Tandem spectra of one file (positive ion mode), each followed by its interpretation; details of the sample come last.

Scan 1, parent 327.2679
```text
81.0702,46 [C6H9+]
83.0857,30
93.0699,49 [C7H9+]
95.0855,74 [C7H11+]
105.0699,59 [C8H9+]
107.0855,137 [C8H11+]
109.1012,48 [C8H13+]
119.0855,65 [C9H11+]
121.1011,68 [C9H13+]
133.1010,55 [C10H13+]
135.1167,30
145.1012,83 [C11H13+]
147.1168,169 [C11H15+]
149.1325,114 [C11H17+]
159.1170,70 [C12H15+]
161.1326,160 [C12H17+]
163.1482,62 [C12H19+]
175.1482,47 [C13H19+]
180.1019,78
187.1481,40 [C14H19+]
199.1480,69 [C15H19+]
201.1637,174 [C15H21+]
213.1638,91 [C16H21+]
215.1796,988 [C16H23+]
227.1798,32
297.1351,35
309.2578,331 [C23H33+]
327.2683,1000 [C23H35O+ precursor]
```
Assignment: The ion is C23H35O+. Likely class: Steroids and steroid derivatives. Confidence 1.00. It comes off at 4.4 min.

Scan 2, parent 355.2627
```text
67.0546,55 [C5H7+]
81.0701,117 [C6H9+]
93.0698,73 [C7H9+]
95.0856,112 [C7H11+]
105.0699,76 [C8H9+]
107.0856,150 [C8H11+]
109.1013,102 [C8H13+]
119.0856,81 [C9H11+]
121.1012,118 [C9H13+]
133.1012,76 [C10H13+]
135.1168,100 [C10H15+]
145.1011,100 [C11H13+]
147.1168,162 [C11H15+]
149.1326,68 [C11H17+]
159.1170,124 [C12H15+]
161.1326,131 [C12H17+]
187.1476,55 [C14H19+]
199.1479,120 [C15H19+]
201.1638,96 [C15H21+]
213.1640,99 [C16H21+]
215.1797,143 [C16H23+]
237.2410,58
245.1537,56 [C16H21O2+]
259.1690,69 [C17H23O2+]
309.2575,201 [C23H33+]
319.2421,94 [C24H31+]
337.2528,223 [C24H33O+]
355.2635,1000 [C24H35O2+ precursor]
```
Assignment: The ion is C24H35O2+. Likely class: Steroids and steroid derivatives. May be an in-source fragment. Confidence 1.00. It comes off at 4.4 min.

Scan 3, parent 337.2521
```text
81.0701,51 [C6H9+]
93.0700,54 [C7H9+]
95.0854,85 [C7H11+]
107.0854,64 [C8H11+]
119.0857,54 [C9H11+]
121.1010,73 [C9H13+]
143.0857,72 [C11H11+]
145.1012,95 [C11H13+]
147.1172,56 [C11H15+]
159.1176,64 [C12H15+]
161.1330,50 [C12H17+]
171.1170,51 [C13H15+]
197.1326,52 [C15H17+]
199.1482,52 [C15H19+]
209.1325,101 [C16H17+]
211.1481,84 [C16H19+]
213.1638,76 [C16H21+]
223.1474,66 [C17H19+]
225.1633,79 [C17H21+]
227.1437,65 [C16H19O+]
227.1806,51
237.1645,98 [C18H21+]
255.1745,201 [C18H23O+]
263.1783,62
281.1901,71 [C20H25O+]
309.2568,112 [C23H33+]
319.2422,401 [C24H31+]
337.2533,1000 [C24H33O+ precursor]
```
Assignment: The ion is C24H33O+. Confidence 0.90. May be an in-source fragment of scan 2. It comes off at 4.5 min.

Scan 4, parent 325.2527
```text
67.0546,25
81.0700,51 [C6H9+]
91.8703,31
93.0702,36 [C7H9+]
95.0857,84 [C7H11+]
105.0698,46 [C8H9+]
107.0855,116 [C8H11+]
109.1014,94 [C8H13+]
119.0855,54 [C9H11+]
121.1012,67 [C9H13+]
123.0804,40 [C8H11O+]
133.1009,42 [C10H13+]
135.1164,28
145.1012,87 [C11H13+]
147.1169,100 [C11H15+]
149.1322,37 [C11H17+]
159.1167,89 [C12H15+]
161.1324,54 [C12H17+]
199.1485,33 [C15H19+]
201.1642,40 [C15H21+]
213.1636,45 [C16H21+]
215.1467,28
215.1796,751 [C16H23+]
217.1586,40 [C15H21O+]
229.1595,28
267.2116,35 [C20H27+]
307.2429,89 [C23H31+]
325.2530,1000 [C23H33O+ precursor]
```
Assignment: The ion is C23H33O+. Confidence 0.99. It comes off at 4.6 min.

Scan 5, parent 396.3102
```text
67.0546,113 [C5H7+]
81.0701,174 [C6H9+]
83.0857,38
93.0701,34
95.0856,109 [C7H11+]
107.0855,41 [C8H11+]
109.1011,46 [C8H13+]
121.1010,74 [C9H13+]
135.1167,111 [C10H15+]
137.1321,42 [C10H17+]
140.1435,48 [C9H18N+]
149.1326,67 [C11H17+]
219.2110,31
236.2373,1000 [C16H30N+]
```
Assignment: The ion is C23H42NO4+. Confidence 0.94. It comes off at 4.7 min.

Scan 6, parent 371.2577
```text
95.0855,34
105.0698,58 [C8H9+]
107.0854,48 [C8H11+]
119.0855,53 [C9H11+]
133.1010,58 [C10H13+]
145.1011,296 [C11H13+]
147.1167,794 [C11H15+]
159.1169,68 [C12H15+]
161.1324,81 [C12H17+]
165.1274,99 [C11H17O+]
197.1323,61 [C15H17+]
199.1480,104 [C15H19+]
211.1481,77 [C16H19+]
213.1637,77 [C16H21+]
229.1588,30
243.1380,36
268.2633,129
307.2419,139 [C23H31+]
325.2526,1000 [C23H33O+]
335.2368,100 [C24H31O+]
353.2475,188 [C24H33O2+]
371.2580,497 [C24H35O3+ precursor]
```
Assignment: The ion is C24H35O3+. Confidence 1.00. It comes off at 4.7 min.

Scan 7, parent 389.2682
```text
81.0700,48 [C6H9+]
95.0856,47 [C7H11+]
105.0698,49 [C8H9+]
107.0854,47 [C8H11+]
109.1012,49 [C8H13+]
121.1010,43 [C9H13+]
133.1008,51 [C10H13+]
145.1011,259 [C11H13+]
147.1168,580 [C11H15+]
157.1012,42 [C12H13+]
159.1169,70 [C12H15+]
161.1324,73 [C12H17+]
165.1277,89 [C11H17O+]
187.1480,37
197.1323,63 [C15H17+]
199.1475,98 [C15H19+]
201.1646,39
211.1480,87 [C16H19+]
213.1635,103 [C16H21+]
229.1596,42 [C16H21O+]
231.1744,45 [C16H23O+]
243.1384,42 [C16H19O2+]
245.1530,35
307.2430,143 [C23H31+]
325.2530,1000 [C23H33O+]
335.2365,160 [C24H31O+]
353.2482,264 [C24H33O2+]
371.2584,641 [C24H35O3+]
```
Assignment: The ion is C24H37O4+. Confidence 1.00. It comes off at 4.7 min.

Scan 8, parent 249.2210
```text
55.0548,60 [C4H7+]
67.0546,327 [C5H7+]
69.0701,102 [C5H9+]
71.0495,45 [C4H7O+]
79.0546,90 [C6H7+]
81.0701,733 [C6H9+]
83.0856,110 [C6H11+]
85.0648,52 [C5H9O+]
91.0543,69 [C7H7+]
93.0699,230 [C7H9+]
95.0856,1000 [C7H11+]
97.0648,40 [C6H9O+]
97.1012,60 [C7H13+]
105.0699,75 [C8H9+]
107.0855,163 [C8H11+]
109.1012,509 [C8H13+]
119.0856,59 [C9H11+]
121.1012,224 [C9H13+]
123.1168,164 [C9H15+]
133.1013,71 [C10H13+]
135.1169,398 [C10H15+]
147.1169,115 [C11H15+]
149.1325,318 [C11H17+]
161.1328,116 [C12H17+]
175.1483,99 [C13H19+]
203.1796,50 [C15H23+]
231.2111,168 [C17H27+]
249.2214,842 [C17H29O+ precursor]
```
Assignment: The ion is C17H29O+. Confidence 1.00. It comes off at 4.7 min.

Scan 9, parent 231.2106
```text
50.8986,52
63.0062,57
67.0547,164 [C5H7+]
69.0709,61 [C5H9+]
79.0543,88 [C6H7+]
81.0702,208 [C6H9+]
83.0856,86 [C6H11+]
84.9600,82
91.0544,84 [C7H7+]
93.0700,230 [C7H9+]
95.0857,240 [C7H11+]
107.0857,203 [C8H11+]
109.1016,119 [C8H13+]
119.0855,120 [C9H11+]
121.1013,386 [C9H13+]
133.1014,152 [C10H13+]
135.1169,732 [C10H15+]
147.1166,108 [C11H15+]
149.1327,391 [C11H17+]
161.1331,205 [C12H17+]
175.1489,162 [C13H19+]
189.1647,64 [C14H21+]
231.2112,1000 [C17H27+ precursor]
```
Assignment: The ion is C17H27+. Confidence 1.00. It comes off at 4.8 min.

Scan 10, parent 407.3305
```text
69.0703,99 [C5H9+]
81.0702,134 [C6H9+]
95.0857,255 [C7H11+]
107.0859,292 [C8H11+]
109.1013,156 [C8H13+]
119.0858,299 [C9H11+]
121.1013,291 [C9H13+]
133.1014,158 [C10H13+]
135.1168,133 [C10H15+]
145.1007,341 [C11H13+]
147.1170,95 [C11H15+]
149.1328,163 [C11H17+]
159.1173,199 [C12H15+]
161.1327,168 [C12H17+]
163.1113,80 [C11H15O+]
163.1486,144 [C12H19+]
173.1322,375 [C13H17+]
175.1485,187 [C13H19+]
177.1643,209 [C13H21+]
185.1331,80 [C14H17+]
187.1483,629 [C14H19+]
189.1640,143 [C14H21+]
199.1478,95 [C15H19+]
201.1639,1000 [C15H21+]
205.1588,691 [C14H21O+]
207.1738,88 [C14H23O+]
213.1643,141 [C16H21+]
407.3312,657 [C29H43O+ precursor]
```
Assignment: The ion is C29H43O+. Confidence 0.97. It comes off at 4.8 min.

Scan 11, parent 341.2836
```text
69.0701,77 [C5H9+]
81.0699,80 [C6H9+]
85.0651,167 [C5H9O+]
93.0697,48 [C7H9+]
95.0856,101 [C7H11+]
105.0703,76 [C8H9+]
119.0851,55 [C9H11+]
131.0859,58 [C10H11+]
133.1010,64 [C10H13+]
135.1167,58 [C10H15+]
147.1150,44
148.0108,48
149.1317,67 [C11H17+]
159.1168,94 [C12H15+]
173.1339,76
199.1488,60 [C15H19+]
213.1637,126 [C16H21+]
215.1793,76 [C16H23+]
227.1787,91 [C17H23+]
241.1961,88 [C18H25+]
255.2110,62 [C19H27+]
305.1131,44
321.6918,49
323.2729,110 [C24H35+]
341.2843,1000 [C24H37O+ precursor]
```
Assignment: The ion is C24H37O+. Confidence 1.00. It comes off at 4.8 min.
Candidates for C24H40O3 [M+H-2H2O]+, with the chance of each: CC(CCCO)C1CCC2C3C=CC4CC(O)CCC4(C)C3CC(O)C12C (in silico) 0.12; CC(CCCO)C1CCC2C3C(=O)CC4CC(O)CCC4(C)C3CCC12C 0.10; other 0.78

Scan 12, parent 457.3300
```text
81.0703,95 [C6H9+]
93.0701,55 [C7H9+]
95.0855,148 [C7H11+]
105.0695,59 [C8H9+]
107.0857,59 [C8H11+]
109.1012,95 [C8H13+]
119.0857,118 [C9H11+]
121.1012,128 [C9H13+]
133.1017,69 [C10H13+]
135.1171,63 [C10H15+]
145.1010,53 [C11H13+]
147.1171,86 [C11H15+]
149.0961,71 [C10H13O+]
149.1328,195 [C11H17+]
161.0952,54 [C11H13O+]
161.1327,98 [C12H17+]
163.1481,150 [C12H19+]
173.1329,75 [C13H17+]
175.1480,177 [C13H19+]
177.1642,104 [C13H21+]
187.1481,139 [C14H19+]
189.1641,171 [C14H21+]
191.1428,58 [C13H19O+]
201.1633,98 [C15H21+]
203.1796,543 [C15H23+]
207.1392,54
411.3262,59 [C28H43O2+]
457.3310,1000 [C29H45O4+ precursor]
```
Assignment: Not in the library, but it fragments like 3-Hydroxy-11-ursen-28,13-olide (CC1CCC23CCC4(C)C5(C)CCC6C(C)(C)C(O)CCC6(C)C5C=CC4(OC2=O)C3C1C) offset by +1.9793 = +O -CH2. 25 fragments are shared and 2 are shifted. That gives C29H44O4 ([M+H]+). The formula is firmer than the structure. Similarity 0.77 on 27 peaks. It comes off at 4.8 min.

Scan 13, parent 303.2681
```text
67.0546,174 [C5H7+]
69.0703,151 [C5H9+]
81.0336,219 [C5H5O+]
81.0701,294 [C6H9+]
83.0857,177 [C6H11+]
91.0543,112 [C7H7+]
93.0699,185 [C7H9+]
95.0856,377 [C7H11+]
105.0700,145 [C8H9+]
107.0857,144 [C8H11+]
109.1015,158 [C8H13+]
119.0853,158 [C9H11+]
121.1013,340 [C9H13+]
131.0856,131 [C10H11+]
133.1013,180 [C10H13+]
135.1168,192 [C10H15+]
145.1011,217 [C11H13+]
147.1168,194 [C11H15+]
149.1324,141 [C11H17+]
159.1171,151 [C12H15+]
161.1323,91 [C12H17+]
163.1481,94 [C12H19+]
173.1328,140 [C13H17+]
175.1484,92 [C13H19+]
180.1014,249
189.1641,89 [C14H21+]
285.2576,461 [C21H33+]
303.2684,1000 [C21H35O+ precursor]
```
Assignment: The ion is C21H35O+. Confidence 1.00. It comes off at 4.8 min.

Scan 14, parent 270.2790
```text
57.0703,93 [C4H9+]
81.0699,125 [C6H9+]
85.1014,199 [C6H13+]
95.0860,170 [C7H11+]
186.2215,834 [C12H28N+]
224.9402,103
240.2689,140 [C16H34N+]
270.2801,1000 [C17H36NO+ precursor]
```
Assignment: C17H36NO+; most likely C17H35NO as [M+H]+. No structure assigned. Confidence 0.82. It comes off at 4.8 min.
Candidates for C17H35NO [M+H]+, with the chance of each: 2-aminoheptadec-3-en-1-ol, CCCCCCCCCCCCCC=CC(N)CO 0.13; other 0.87

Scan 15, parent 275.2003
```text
81.0700,115 [C6H9+]
93.0699,124 [C7H9+]
95.0856,176 [C7H11+]
99.0439,46 [C5H7O2+]
101.0597,48 [C5H9O2+]
105.0698,111 [C8H9+]
107.0857,129 [C8H11+]
109.1012,105 [C8H13+]
119.0858,148 [C9H11+]
121.1011,141 [C9H13+]
133.1010,174 [C10H13+]
135.1167,151 [C10H15+]
145.1013,93 [C11H13+]
147.1169,235 [C11H15+]
153.0911,54 [C9H13O2+]
159.1168,62 [C12H15+]
161.1326,194 [C12H17+]
167.1068,68 [C10H15O2+]
175.1482,102 [C13H19+]
179.1067,89 [C11H15O2+]
193.1229,66 [C12H17O2+]
197.1324,59 [C15H17+]
211.0648,47
215.1432,49 [C15H19O+]
215.1792,131 [C16H23+]
239.1801,108 [C18H23+]
257.1910,144 [C18H25O+]
275.2008,1000 [C18H27O2+ precursor]
```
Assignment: The ion is C18H27O2+. Confidence 1.00. It comes off at 4.9 min.

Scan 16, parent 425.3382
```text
54.0021,40
72.0811,260 [C4H10N+]
81.0702,109 [C6H9+]
95.0854,96 [C7H11+]
107.0854,88 [C8H11+]
109.1011,110 [C8H13+]
111.9254,51
114.0913,1000 [C6H12NO+]
115.0864,81 [C5H11N2O+]
119.0845,64
121.1008,86 [C9H13+]
131.1180,719 [C6H15N2O+]
135.1172,55 [C10H15+]
149.0962,80 [C10H13O+]
157.0978,161 [C7H13N2O2+]
159.1171,63 [C12H15+]
161.1335,81 [C12H17+]
165.0902,78 [C10H13O2+]
189.1272,94 [C13H17O+]
216.9729,60
241.1926,68
259.2056,65
348.2903,120 [C22H38NO2+]
366.3006,169 [C22H40NO3+]
383.3254,135 [C22H43N2O3+]
398.0135,59
407.3272,570 [C24H43N2O3+]
425.3403,218 [C24H45N2O4+ precursor]
```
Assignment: Best formula C24H44N2O4 as [M+H]+; not identified further. It comes off at 4.9 min.

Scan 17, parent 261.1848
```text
55.0547,68 [C4H7+]
81.0700,111 [C6H9+]
91.0542,50 [C7H7+]
93.0699,112 [C7H9+]
95.0855,199 [C7H11+]
101.0596,73 [C5H9O2+]
105.0699,131 [C8H9+]
107.0857,161 [C8H11+]
109.1013,98 [C8H13+]
119.0856,201 [C9H11+]
121.1011,141 [C9H13+]
133.1012,292 [C10H13+]
145.1010,74 [C11H13+]
147.1167,187 [C11H15+]
159.1173,100 [C12H15+]
160.1245,55 [C12H16+•]
161.1328,139 [C12H17+]
169.1010,53
183.1166,75 [C14H15+]
187.1121,61 [C13H15O+]
199.1486,61 [C15H19+]
201.1639,256 [C15H21+]
215.1797,78 [C16H23+]
225.1638,222 [C17H21+]
226.1347,102
227.1282,127
243.1743,219 [C17H23O+]
261.1850,1000 [C17H25O2+ precursor]
```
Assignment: The ion is C17H25O2+. Confidence 1.00. It comes off at 4.9 min.

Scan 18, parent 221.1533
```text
69.0701,46 [C5H9+]
79.0543,38
81.0701,113 [C6H9+]
85.0648,40
93.0700,138 [C7H9+]
95.0855,98 [C7H11+]
105.0698,117 [C8H9+]
107.0855,351 [C8H11+]
109.0648,30
119.0854,167 [C9H11+]
121.1012,68 [C9H13+]
127.0751,50 [C7H11O2+]
133.1012,104 [C10H13+]
143.0853,41 [C11H11+]
145.1010,38
147.0803,59 [C10H11O+]
147.1167,45 [C11H15+]
157.1014,39
159.1170,191 [C12H15+]
161.0964,60 [C11H13O+]
161.1325,1000 [C12H17+]
165.0910,107 [C10H13O2+]
175.1119,47 [C12H15O+]
175.1481,190 [C13H19+]
185.1325,200 [C14H17+]
203.1433,368 [C14H19O+]
221.1537,862 [C14H21O2+ precursor]
```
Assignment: The ion is C14H21O2+. Confidence 1.00. It comes off at 4.9 min.

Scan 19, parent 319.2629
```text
67.0546,896 [C5H7+]
69.0702,140 [C5H9+]
79.0544,287 [C6H7+]
81.0336,193 [C5H5O+]
81.0701,940 [C6H9+]
87.0442,288 [C4H7O2+]
91.0543,204 [C7H7+]
93.0699,505 [C7H9+]
95.0492,258 [C6H7O+]
95.0856,698 [C7H11+]
105.0699,166 [C8H9+]
107.0855,352 [C8H11+]
109.1012,310 [C8H13+]
113.0597,1000 [C6H9O2+]
119.0855,223 [C9H11+]
121.1011,360 [C9H13+]
123.1168,239 [C9H15+]
131.0855,174 [C10H11+]
133.1011,222 [C10H13+]
135.1168,224 [C10H15+]
145.1011,153 [C11H13+]
147.1168,165 [C11H15+]
149.1324,182 [C11H17+]
161.1324,146 [C12H17+]
163.1481,146 [C12H19+]
245.2265,147 [C18H29+]
301.2529,153 [C21H33O+]
319.2637,206 [C21H35O2+ precursor]
```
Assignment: The ion is C21H35O2+. Confidence 1.00. It comes off at 4.9 min.

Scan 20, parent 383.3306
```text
67.0546,89 [C5H7+]
81.0701,221 [C6H9+]
83.0859,110 [C6H11+]
93.0699,113 [C7H9+]
95.0855,226 [C7H11+]
105.0698,75 [C8H9+]
107.0857,176 [C8H11+]
109.1012,306 [C8H13+]
119.0856,88 [C9H11+]
121.1011,153 [C9H13+]
123.1166,97 [C9H15+]
133.1010,86 [C10H13+]
135.1166,157 [C10H15+]
145.1012,94 [C11H13+]
147.1170,152 [C11H15+]
149.1326,137 [C11H17+]
159.1172,97 [C12H15+]
161.1323,108 [C12H17+]
163.1481,91 [C12H19+]
175.1482,94 [C13H19+]
189.1637,77 [C14H21+]
201.1638,92 [C15H21+]
203.1798,86 [C15H23+]
215.1800,135 [C16H23+]
255.2104,73 [C19H27+]
273.2211,102 [C19H29O+]
365.3234,107
383.3310,1000 [C27H43O+ precursor]
```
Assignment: The ion is C27H43O+. Confidence 1.00. It comes off at 5.0 min.

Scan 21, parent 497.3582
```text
58.9503,47
84.0809,1000 [C5H10N+]
126.0912,106 [C7H12NO+]
128.0707,63 [C6H10NO2+]
130.0862,211 [C6H12NO2+]
143.8710,58
338.7057,70
391.1222,59
497.3642,287 [C27H49N2O6+ precursor]
```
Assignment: The ion is C27H49N2O6+. Confidence 0.98. It comes off at 5.0 min.

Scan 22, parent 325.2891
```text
81.0702,133 [C6H9+]
83.0858,35 [C6H11+]
93.0701,60 [C7H9+]
95.0854,107 [C7H11+]
107.0857,89 [C8H11+]
109.1011,147 [C8H13+]
119.0852,52 [C9H11+]
121.1010,90 [C9H13+]
123.1169,43 [C9H15+]
133.1008,55 [C10H13+]
135.1168,96 [C10H15+]
145.1015,37 [C11H13+]
147.1167,80 [C11H15+]
149.1329,108 [C11H17+]
161.1325,75 [C12H17+]
163.1478,93 [C12H19+]
175.1481,65 [C13H19+]
187.1481,41 [C14H19+]
189.1631,153 [C14H21+]
203.1792,68 [C15H23+]
215.1799,214 [C16H23+]
229.1954,89 [C17H25+]
241.1954,67 [C18H25+]
243.2111,63 [C18H27+]
255.2110,64 [C19H27+]
269.2275,53 [C20H29+]
277.2148,49
325.2891,1000 [C24H37+ precursor]
```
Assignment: The ion is C24H37+. Confidence 0.94. It comes off at 5.0 min.

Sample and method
Organism: Homo sapiens
MS platform: Q Exactive
Sample: clinical group: rheumatoid arthritis; time: 14 days after diet start; treatment: Rox diet; material: feces
Project: Pilot Data - Human Rheumatoid arthritis
Keywords: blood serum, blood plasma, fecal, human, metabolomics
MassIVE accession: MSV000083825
